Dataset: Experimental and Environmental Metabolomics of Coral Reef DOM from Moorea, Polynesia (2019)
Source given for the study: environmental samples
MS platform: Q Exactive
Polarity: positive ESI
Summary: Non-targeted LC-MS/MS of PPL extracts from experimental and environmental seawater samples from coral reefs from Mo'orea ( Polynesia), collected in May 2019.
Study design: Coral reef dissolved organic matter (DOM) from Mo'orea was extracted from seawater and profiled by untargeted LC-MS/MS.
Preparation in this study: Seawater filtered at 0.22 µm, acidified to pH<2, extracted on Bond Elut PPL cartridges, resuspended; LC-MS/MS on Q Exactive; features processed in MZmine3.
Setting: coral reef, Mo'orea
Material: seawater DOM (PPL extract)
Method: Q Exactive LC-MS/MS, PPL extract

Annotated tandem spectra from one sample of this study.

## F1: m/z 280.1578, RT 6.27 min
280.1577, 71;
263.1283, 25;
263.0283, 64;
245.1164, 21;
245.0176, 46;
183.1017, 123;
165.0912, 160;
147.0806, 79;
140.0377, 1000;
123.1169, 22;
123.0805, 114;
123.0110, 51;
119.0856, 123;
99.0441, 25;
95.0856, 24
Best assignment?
Ion C12H26NO4S+; neutral C12H25NO4S, RDBE 1; structure open.
Assigned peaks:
  280.1577 precursor
  183.1017 C10H15O3+ (loss of C2H11NOS)
  165.0912 C10H13O2+ (loss of C2H13NO2S)
  147.0806 C10H11O+ (loss of C2H15NO3S)
  140.0377 C3H10NO3S+ (loss of C9H16O)
  123.0110 C3H7O3S+ (loss of C9H19NO)
  119.0856 C9H11+ (loss of C3H15NO4S)

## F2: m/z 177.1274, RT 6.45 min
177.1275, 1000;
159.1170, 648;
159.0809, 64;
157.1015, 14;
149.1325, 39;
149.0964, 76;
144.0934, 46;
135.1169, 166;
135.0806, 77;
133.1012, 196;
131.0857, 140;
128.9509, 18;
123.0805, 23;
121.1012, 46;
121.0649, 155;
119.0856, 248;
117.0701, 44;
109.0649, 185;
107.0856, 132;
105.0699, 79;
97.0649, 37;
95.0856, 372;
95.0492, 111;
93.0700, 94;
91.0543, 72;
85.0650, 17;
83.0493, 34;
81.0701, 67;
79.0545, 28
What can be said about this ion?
The ion is C12H17O+. Estimated probability 1.00.
Assigned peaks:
  177.1275 precursor
  159.1170 C12H15+ (loss of H2O)
  149.1325 C11H17+ (loss of CO)
  135.1169 C10H15+ (loss of C2H2O)
  135.0806 C9H11O+ (loss of C3H6)
  131.0857 C10H11+ (loss of C2H6O)
  121.0649 C8H9O+ (loss of C4H8)
  119.0856 C9H11+ (loss of C3H6O)
  117.0701 C9H9+ (loss of C3H8O)
  109.0649 C7H9O+ (loss of C5H8)
  107.0856 C8H11+ (loss of C4H6O)
  105.0699 C8H9+ (loss of C4H8O)
  97.0649 C6H9O+ (loss of C6H8)
  95.0856 C7H11+ (loss of C5H6O)
  95.0492 C6H7O+ (loss of C6H10)
  93.0700 C7H9+ (loss of C5H8O)
  91.0543 C7H7+ (loss of C5H10O)
  83.0493 C5H7O+ (loss of C7H10)
  81.0701 C6H9+ (loss of C6H8O)
  79.0545 C6H7+ (loss of C6H10O)

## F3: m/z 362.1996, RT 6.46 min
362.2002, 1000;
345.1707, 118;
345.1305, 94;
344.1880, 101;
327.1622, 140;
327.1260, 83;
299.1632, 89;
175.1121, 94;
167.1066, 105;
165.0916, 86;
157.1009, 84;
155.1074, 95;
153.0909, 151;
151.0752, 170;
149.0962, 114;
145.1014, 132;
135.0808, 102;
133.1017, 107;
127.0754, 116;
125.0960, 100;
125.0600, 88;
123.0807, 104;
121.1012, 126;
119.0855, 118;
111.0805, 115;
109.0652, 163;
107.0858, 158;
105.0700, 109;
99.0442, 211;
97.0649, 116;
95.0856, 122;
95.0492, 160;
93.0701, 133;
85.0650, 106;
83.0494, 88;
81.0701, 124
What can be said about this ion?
Best formula C17H31NO5S as [M+H]+; not identified further.
Assigned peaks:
  362.2002 precursor
  327.1622 C17H27O4S+ (loss of H2O + NH3)
  175.1121 C12H15O+ (loss of C5H17NO4S)
  167.1066 C10H15O2+ (loss of C7H17NO3S)
  165.0916 C10H13O2+ (loss of C7H19NO3S)
  157.1009 C12H13+
  155.1074 C9H15O2+
  153.0909 C9H13O2+
  151.0752 C9H11O2+
  145.1014 C11H13+
  135.0808 C9H11O+
  127.0754 C7H11O2+
  125.0960 C8H13O+
  125.0600 C7H9O2+
  119.0855 C9H11+
  111.0805 C7H11O+
  109.0652 C7H9O+
  107.0858 C8H11+
  105.0700 C8H9+
  99.0442 C5H7O2+
  97.0649 C6H9O+
  95.0856 C7H11+
  95.0492 C6H7O+
  93.0701 C7H9+
  85.0650 C5H9O+
  83.0494 C5H7O+
  81.0701 C6H9+
